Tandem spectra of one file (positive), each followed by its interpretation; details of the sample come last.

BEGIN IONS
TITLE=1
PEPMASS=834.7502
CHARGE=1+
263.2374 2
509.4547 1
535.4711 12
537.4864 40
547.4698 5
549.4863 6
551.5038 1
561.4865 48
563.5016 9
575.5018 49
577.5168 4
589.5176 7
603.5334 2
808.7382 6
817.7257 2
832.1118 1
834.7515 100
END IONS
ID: [M+NH4]+ of TG 49:2, C52H96O6 (rule-based lipid annotation). Retention 10.2 min.
Fragment ions: 263.2374 = C18H31O+ | 535.4711 = C34H63O4+ | 537.4864 = C34H65O4+ | 547.4698 = C35H63O4+ | 549.4863 = C35H65O4+ | 561.4865 = C36H65O4+ | 563.5016 = C36H67O4+ | 575.5018 = C37H67O4+ | 577.5168 = C37H69O4+ | 589.5176 = C38H69O4+ | 808.7382 = C50H98NO6+ loss of C2H2 | 834.7515 = C52H100NO6+ precursor

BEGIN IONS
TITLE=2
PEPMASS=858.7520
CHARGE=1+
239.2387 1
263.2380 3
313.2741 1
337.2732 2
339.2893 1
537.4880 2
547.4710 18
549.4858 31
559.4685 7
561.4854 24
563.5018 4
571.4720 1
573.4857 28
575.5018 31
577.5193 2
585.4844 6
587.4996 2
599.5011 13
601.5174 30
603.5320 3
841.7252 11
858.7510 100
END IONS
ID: [M+NH4]+ of TG 51:4, C54H96O6 (rule-based lipid annotation). Sum composition; the individual chains are not resolved. Retention 10.1 min.
Fragment ions: 263.2380 = C18H31O+ | 313.2741 = C19H37O3+ | 337.2732 = C21H37O3+ | 339.2893 = C21H39O3+ | 537.4880 = C34H65O4+ | 547.4710 = C35H63O4+ | 549.4858 = C35H65O4+ | 559.4685 = C36H63O4+ | 561.4854 = C36H65O4+ | 563.5018 = C36H67O4+ | 573.4857 = C37H65O4+ | 575.5018 = C37H67O4+ | 577.5193 = C37H69O4+ | 585.4844 = C38H65O4+ | 587.4996 = C38H67O4+ | 599.5011 = C39H67O4+ | 601.5174 = C39H69O4+ | 603.5320 = C39H71O4+ | 841.7252 = C54H97O6+ loss of NH3 | 858.7510 = C54H100NO6+ precursor

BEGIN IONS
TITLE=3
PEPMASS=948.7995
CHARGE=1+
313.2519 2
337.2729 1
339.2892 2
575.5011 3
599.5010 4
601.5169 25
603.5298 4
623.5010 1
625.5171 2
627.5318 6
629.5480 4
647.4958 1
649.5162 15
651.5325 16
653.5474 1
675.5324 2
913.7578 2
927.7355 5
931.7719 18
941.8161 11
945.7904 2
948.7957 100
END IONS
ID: Lipid: TG 58:8 (C61H102O6, [M+NH4]+). Sum composition; the individual chains are not resolved. Retention 10.2 min.
Fragment ions: 313.2519 = C22H33O+ | 337.2729 = C21H37O3+ | 339.2892 = C21H39O3+ | 575.5011 = C37H67O4+ | 599.5010 = C39H67O4+ | 601.5169 = C39H69O4+ | 623.5010 = C41H67O4+ | 625.5171 = C41H69O4+ | 627.5318 = C41H71O4+ | 629.5480 = C41H73O4+ | 649.5162 = C43H69O4+ | 651.5325 = C43H71O4+ | 653.5474 = C43H73O4+ | 675.5324 = C45H71O4+ | 913.7578 = C61H101O5+ loss of H2O + NH3 | 931.7719 = C61H103O6+ loss of NH3 | 948.7957 = C61H106NO6+ precursor

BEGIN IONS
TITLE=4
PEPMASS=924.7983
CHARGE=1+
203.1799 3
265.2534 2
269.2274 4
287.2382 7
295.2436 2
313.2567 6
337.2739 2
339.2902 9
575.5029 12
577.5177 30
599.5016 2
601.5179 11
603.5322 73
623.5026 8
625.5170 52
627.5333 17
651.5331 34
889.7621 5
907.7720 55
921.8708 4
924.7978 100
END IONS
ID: [M+NH4]+ of TG 56:6, C59H102O6 (rule-based lipid annotation). Retention 10.3 min.
Fragment ions: 203.1799 = C15H23+ | 269.2274 = C20H29+ | 287.2382 = C20H31O+ | 339.2902 = C21H39O3+ | 575.5029 = C37H67O4+ | 577.5177 = C37H69O4+ | 601.5179 = C39H69O4+ | 603.5322 = C39H71O4+ | 623.5026 = C41H67O4+ | 625.5170 = C41H69O4+ | 627.5333 = C41H71O4+ | 651.5331 = C43H71O4+ | 889.7621 = C59H101O5+ loss of H2O + NH3 | 907.7720 = C59H103O6+ loss of NH3 | 924.7978 = C59H106NO6+ precursor

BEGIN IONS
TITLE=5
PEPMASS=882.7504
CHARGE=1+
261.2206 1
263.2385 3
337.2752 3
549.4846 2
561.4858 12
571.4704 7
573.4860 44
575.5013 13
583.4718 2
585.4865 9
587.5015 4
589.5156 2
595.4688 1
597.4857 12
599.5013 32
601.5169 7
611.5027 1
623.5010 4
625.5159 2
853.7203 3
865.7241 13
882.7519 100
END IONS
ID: triacylglycerol; TG 53:6; C56H96O6; [M+NH4]+. Retention 9.9 min.
Fragment ions: 263.2385 = C18H31O+ | 337.2752 = C21H37O3+ | 549.4846 = C35H65O4+ | 561.4858 = C36H65O4+ | 571.4704 = C37H63O4+ | 573.4860 = C37H65O4+ | 575.5013 = C37H67O4+ | 583.4718 = C38H63O4+ | 585.4865 = C38H65O4+ | 587.5015 = C38H67O4+ | 589.5156 = C38H69O4+ | 597.4857 = C39H65O4+ | 599.5013 = C39H67O4+ | 601.5169 = C39H69O4+ | 623.5010 = C41H67O4+ | 865.7241 = C56H97O6+ loss of NH3 | 882.7519 = C56H100NO6+ precursor

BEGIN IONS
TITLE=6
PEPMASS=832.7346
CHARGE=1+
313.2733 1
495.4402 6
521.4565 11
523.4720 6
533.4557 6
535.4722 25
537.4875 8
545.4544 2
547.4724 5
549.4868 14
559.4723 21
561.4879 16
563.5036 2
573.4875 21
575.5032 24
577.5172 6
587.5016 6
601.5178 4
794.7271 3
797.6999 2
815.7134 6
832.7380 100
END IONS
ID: Lipid: TG 49:3 (C52H94O6, [M+NH4]+). Sum composition; the individual chains are not resolved. Retention 10.0 min.
Fragment ions: 313.2733 = C19H37O3+ | 495.4402 = C31H59O4+ | 521.4565 = C33H61O4+ | 523.4720 = C33H63O4+ | 533.4557 = C34H61O4+ | 535.4722 = C34H63O4+ | 537.4875 = C34H65O4+ | 545.4544 = C35H61O4+ | 547.4724 = C35H63O4+ | 549.4868 = C35H65O4+ | 559.4723 = C36H63O4+ | 561.4879 = C36H65O4+ | 563.5036 = C36H67O4+ | 573.4875 = C37H65O4+ | 575.5032 = C37H67O4+ | 577.5172 = C37H69O4+ | 587.5016 = C38H67O4+ | 601.5178 = C39H69O4+ | 794.7271 = C49H96NO6+ loss of C3H2 | 797.6999 = C52H93O5+ loss of H2O + NH3 | 815.7134 = C52H95O6+ loss of NH3 | 832.7380 = C52H98NO6+ precursor

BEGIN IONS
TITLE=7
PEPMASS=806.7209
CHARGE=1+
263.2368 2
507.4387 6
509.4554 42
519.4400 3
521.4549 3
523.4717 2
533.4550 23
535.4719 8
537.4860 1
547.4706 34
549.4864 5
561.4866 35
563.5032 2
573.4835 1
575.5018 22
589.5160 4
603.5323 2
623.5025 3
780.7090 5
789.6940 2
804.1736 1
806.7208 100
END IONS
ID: Level 3: TG 47:2 | C50H92O6 | [M+NH4]+. Retention 9.9 min.
Fragment ions: 263.2368 = C18H31O+ | 507.4387 = C32H59O4+ | 509.4554 = C32H61O4+ | 519.4400 = C33H59O4+ | 521.4549 = C33H61O4+ | 523.4717 = C33H63O4+ | 533.4550 = C34H61O4+ | 535.4719 = C34H63O4+ | 547.4706 = C35H63O4+ | 549.4864 = C35H65O4+ | 561.4866 = C36H65O4+ | 575.5018 = C37H67O4+ | 589.5160 = C38H69O4+ | 780.7090 = C48H94NO6+ loss of C2H2 | 789.6940 = C50H93O6+ loss of NH3 | 806.7208 = C50H96NO6+ precursor

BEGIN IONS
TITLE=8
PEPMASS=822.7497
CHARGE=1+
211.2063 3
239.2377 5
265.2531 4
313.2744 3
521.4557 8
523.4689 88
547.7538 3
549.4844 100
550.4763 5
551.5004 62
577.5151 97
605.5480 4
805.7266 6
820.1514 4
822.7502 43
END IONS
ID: Level 3: TG 48:1 | C51H96O6 | [M+NH4]+. Retention 10.3 min.
Fragment ions: 239.2377 = C16H31O+ | 265.2531 = C18H33O+ | 521.4557 = C33H61O4+ | 523.4689 = C33H63O4+ | 549.4844 = C35H65O4+ | 551.5004 = C35H67O4+ | 577.5151 = C37H69O4+ | 605.5480 = C39H73O4+ | 805.7266 = C51H97O6+ loss of NH3 | 822.7502 = C51H100NO6+ precursor

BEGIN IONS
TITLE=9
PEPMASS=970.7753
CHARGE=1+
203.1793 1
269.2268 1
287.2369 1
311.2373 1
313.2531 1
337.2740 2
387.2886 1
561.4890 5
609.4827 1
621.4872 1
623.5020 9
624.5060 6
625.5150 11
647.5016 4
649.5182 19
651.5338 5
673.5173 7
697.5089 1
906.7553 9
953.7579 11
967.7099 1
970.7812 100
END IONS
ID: Composition C63H104NO6+; not identified further. Likely class: Glycerolipids. Confidence 0.99. Retention 9.9 min.
Fragment ions: 203.1793 = C15H23+ | 269.2268 = C20H29+ | 287.2369 = C20H31O+ | 311.2373 = C22H31O+ | 313.2531 = C22H33O+ | 337.2740 = C21H37O3+ | 387.2886 = C25H39O3+ | 561.4890 = C36H65O4+ | 621.4872 = C41H65O4+ | 623.5020 = C41H67O4+ | 625.5150 = C41H69O4+ | 647.5016 = C43H67O4+ | 649.5182 = C43H69O4+ | 651.5338 = C43H71O4+ | 673.5173 = C45H69O4+ | 906.7553 = C58H100NO6+ loss of C5H4 | 953.7579 = C63H101O6+ loss of NH3 | 970.7812 = C63H104NO6+ precursor

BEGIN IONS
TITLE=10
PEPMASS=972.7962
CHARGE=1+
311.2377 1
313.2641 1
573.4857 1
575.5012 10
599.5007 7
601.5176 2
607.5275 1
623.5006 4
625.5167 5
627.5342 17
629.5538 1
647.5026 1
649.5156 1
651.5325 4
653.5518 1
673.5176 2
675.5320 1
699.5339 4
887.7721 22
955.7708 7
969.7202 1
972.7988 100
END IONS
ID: Composition C63H106NO6+; not identified further. Confidence 1.00. Retention 10.2 min.
Fragment ions: 573.4857 = C37H65O4+ | 575.5012 = C37H67O4+ | 599.5007 = C39H67O4+ | 601.5176 = C39H69O4+ | 623.5006 = C41H67O4+ | 625.5167 = C41H69O4+ | 627.5342 = C41H71O4+ | 647.5026 = C43H67O4+ | 649.5156 = C43H69O4+ | 651.5325 = C43H71O4+ | 653.5518 = C43H73O4+ | 673.5176 = C45H69O4+ | 675.5320 = C45H71O4+ | 699.5339 = C47H71O4+ | 955.7708 = C63H103O6+ loss of NH3 | 972.7988 = C63H106NO6+ precursor

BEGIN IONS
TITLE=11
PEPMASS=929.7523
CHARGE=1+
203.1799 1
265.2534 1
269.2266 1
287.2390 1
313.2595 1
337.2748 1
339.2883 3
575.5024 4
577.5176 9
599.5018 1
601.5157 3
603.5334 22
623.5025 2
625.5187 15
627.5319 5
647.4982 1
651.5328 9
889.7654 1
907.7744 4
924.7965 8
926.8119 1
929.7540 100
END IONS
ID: Best ion formula, uncertain: C59H102NaO6+. Retention 10.3 min.
Fragment ions: 265.2534 = C18H33O+ | 929.7540 = C59H102NaO6+ precursor

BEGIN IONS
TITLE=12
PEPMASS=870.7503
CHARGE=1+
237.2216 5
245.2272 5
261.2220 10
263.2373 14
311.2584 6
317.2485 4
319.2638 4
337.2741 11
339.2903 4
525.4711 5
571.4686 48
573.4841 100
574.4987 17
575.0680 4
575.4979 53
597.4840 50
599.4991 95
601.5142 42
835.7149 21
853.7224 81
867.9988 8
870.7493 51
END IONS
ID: Lipid: TG 52:5 (C55H96O6, [M+NH4]+). Retention 9.9 min.
Fragment ions: 237.2216 = C16H29O+ | 245.2272 = C18H29+ | 261.2220 = C18H29O+ | 263.2373 = C18H31O+ | 311.2584 = C19H35O3+ | 319.2638 = C21H35O2+ | 337.2741 = C21H37O3+ | 525.4711 = C36H61O2+ | 571.4686 = C37H63O4+ | 573.4841 = C37H65O4+ | 597.4840 = C39H65O4+ | 599.4991 = C39H67O4+ | 835.7149 = C55H95O5+ loss of H2O + NH3 | 853.7224 = C55H97O6+ loss of NH3 | 870.7493 = C55H100NO6+ precursor

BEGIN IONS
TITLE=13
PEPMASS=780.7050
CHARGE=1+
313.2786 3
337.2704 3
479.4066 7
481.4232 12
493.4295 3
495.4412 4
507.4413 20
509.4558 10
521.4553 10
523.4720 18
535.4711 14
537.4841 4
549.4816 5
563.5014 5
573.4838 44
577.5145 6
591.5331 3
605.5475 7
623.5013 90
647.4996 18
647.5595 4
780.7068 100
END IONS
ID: Level 3: TG 45:1 | C48H90O6 | [M+NH4]+. Retention 9.9 min.
Fragment ions: 479.4066 = C30H55O4+ | 481.4232 = C30H57O4+ | 495.4412 = C31H59O4+ | 507.4413 = C32H59O4+ | 509.4558 = C32H61O4+ | 521.4553 = C33H61O4+ | 523.4720 = C33H63O4+ | 535.4711 = C34H63O4+ | 537.4841 = C34H65O4+ | 563.5014 = C36H67O4+ | 605.5475 = C39H73O4+ | 780.7068 = C48H94NO6+ precursor

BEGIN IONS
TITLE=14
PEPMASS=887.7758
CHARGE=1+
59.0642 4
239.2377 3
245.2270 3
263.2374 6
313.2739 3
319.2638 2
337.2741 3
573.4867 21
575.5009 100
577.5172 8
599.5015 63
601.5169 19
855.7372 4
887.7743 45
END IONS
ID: Composition C55H103N2O6+; not identified further. This ion alone may not settle the call. Confidence 0.92. Retention 10.1 min.
Fragment ions: 263.2374 = C18H31O+ | 887.7743 = C55H103N2O6+ precursor

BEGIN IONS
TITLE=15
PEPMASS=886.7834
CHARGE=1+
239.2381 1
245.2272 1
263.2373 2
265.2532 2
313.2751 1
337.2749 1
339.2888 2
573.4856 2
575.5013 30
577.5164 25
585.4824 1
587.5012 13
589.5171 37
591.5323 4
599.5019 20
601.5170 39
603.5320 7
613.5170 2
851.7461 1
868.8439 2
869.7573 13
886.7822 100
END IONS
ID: Level 3: TG 53:4 | C56H100O6 | [M+NH4]+. Only the total of carbons and double bonds is known. Retention 10.3 min.
Fragment ions: 263.2373 = C18H31O+ | 265.2532 = C18H33O+ | 573.4856 = C37H65O4+ | 575.5013 = C37H67O4+ | 577.5164 = C37H69O4+ | 587.5012 = C38H67O4+ | 589.5171 = C38H69O4+ | 591.5323 = C38H71O4+ | 599.5019 = C39H67O4+ | 601.5170 = C39H69O4+ | 603.5320 = C39H71O4+ | 613.5170 = C40H69O4+ | 869.7573 = C56H101O6+ loss of NH3 | 886.7822 = C56H104NO6+ precursor

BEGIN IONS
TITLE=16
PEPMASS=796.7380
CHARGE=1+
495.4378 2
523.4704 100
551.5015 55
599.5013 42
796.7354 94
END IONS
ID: [M+NH4]+ of TG 46:0, C49H94O6 (rule-based lipid annotation). Retention 10.2 min.
Fragment ions: 523.4704 = C33H63O4+ | 551.5015 = C35H67O4+ | 796.7354 = C49H98NO6+ precursor

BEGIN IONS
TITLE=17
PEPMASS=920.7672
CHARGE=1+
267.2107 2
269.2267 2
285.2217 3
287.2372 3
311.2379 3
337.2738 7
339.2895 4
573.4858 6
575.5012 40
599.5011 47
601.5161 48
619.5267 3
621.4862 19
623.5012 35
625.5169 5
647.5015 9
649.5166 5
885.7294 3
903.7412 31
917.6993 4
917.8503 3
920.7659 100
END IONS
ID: [M+NH4]+ of TG 56:8, C59H98O6 (rule-based lipid annotation). Retention 10.0 min.
Fragment ions: 267.2107 = C20H27+ | 269.2267 = C20H29+ | 285.2217 = C20H29O+ | 287.2372 = C20H31O+ | 311.2379 = C22H31O+ | 337.2738 = C21H37O3+ | 339.2895 = C21H39O3+ | 573.4858 = C37H65O4+ | 575.5012 = C37H67O4+ | 599.5011 = C39H67O4+ | 601.5161 = C39H69O4+ | 619.5267 = C39H71O5+ | 621.4862 = C41H65O4+ | 623.5012 = C41H67O4+ | 625.5169 = C41H69O4+ | 647.5015 = C43H67O4+ | 649.5166 = C43H69O4+ | 885.7294 = C59H97O5+ loss of H2O + NH3 | 903.7412 = C59H99O6+ loss of NH3 | 920.7659 = C59H102NO6+ precursor

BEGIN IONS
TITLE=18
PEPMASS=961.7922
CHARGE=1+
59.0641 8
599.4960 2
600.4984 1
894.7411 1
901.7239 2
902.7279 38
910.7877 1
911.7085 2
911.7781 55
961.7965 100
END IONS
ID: Composition C61H105N2O6+; not identified further. This ion alone may not settle the call. Confidence 0.94. Retention 10.0 min.
Fragment ions: 901.7239 = C59H97O6+ loss of C2H8N2 | 902.7279 = C58H96NO6+ loss of C3H9N | 911.7781 = C57H103N2O6+ loss of C4H2 | 961.7965 = C61H105N2O6+ precursor

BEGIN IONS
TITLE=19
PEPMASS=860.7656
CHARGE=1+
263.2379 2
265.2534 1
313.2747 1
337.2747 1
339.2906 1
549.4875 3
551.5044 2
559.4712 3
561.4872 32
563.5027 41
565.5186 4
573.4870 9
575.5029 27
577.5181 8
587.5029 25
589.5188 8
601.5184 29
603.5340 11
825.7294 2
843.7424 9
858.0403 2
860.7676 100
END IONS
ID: [M+NH4]+ of TG 51:3, C54H98O6 (rule-based lipid annotation). Retention 10.3 min.
Fragment ions: 263.2379 = C18H31O+ | 549.4875 = C35H65O4+ | 551.5044 = C35H67O4+ | 559.4712 = C36H63O4+ | 561.4872 = C36H65O4+ | 563.5027 = C36H67O4+ | 565.5186 = C36H69O4+ | 573.4870 = C37H65O4+ | 575.5029 = C37H67O4+ | 577.5181 = C37H69O4+ | 587.5029 = C38H67O4+ | 589.5188 = C38H69O4+ | 601.5184 = C39H69O4+ | 603.5340 = C39H71O4+ | 843.7424 = C54H99O6+ loss of NH3 | 860.7676 = C54H102NO6+ precursor

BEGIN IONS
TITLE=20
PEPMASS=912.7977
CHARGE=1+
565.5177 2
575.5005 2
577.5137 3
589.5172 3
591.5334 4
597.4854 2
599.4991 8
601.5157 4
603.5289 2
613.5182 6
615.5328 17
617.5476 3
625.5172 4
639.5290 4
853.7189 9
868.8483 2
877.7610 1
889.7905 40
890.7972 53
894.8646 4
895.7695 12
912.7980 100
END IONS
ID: Lipid: TG 55:5 (C58H102O6, [M+NH4]+). Only the total of carbons and double bonds is known. Retention 10.4 min.
Fragment ions: 589.5172 = C38H69O4+ | 591.5334 = C38H71O4+ | 599.4991 = C39H67O4+ | 601.5157 = C39H69O4+ | 613.5182 = C40H69O4+ | 615.5328 = C40H71O4+ | 617.5476 = C40H73O4+ | 625.5172 = C41H69O4+ | 895.7695 = C58H103O6+ loss of NH3 | 912.7980 = C58H106NO6+ precursor

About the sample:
Source: Rattus norvegicus
Preparation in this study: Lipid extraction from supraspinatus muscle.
Material: supraspinatus muscle
Time: 60 days after surgery
Health: rotator cuff tear
Setting: left shoulder
Project: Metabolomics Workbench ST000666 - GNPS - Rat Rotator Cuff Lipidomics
Tags: Metabolomics Workbench, ST000666, MS analysis
Repository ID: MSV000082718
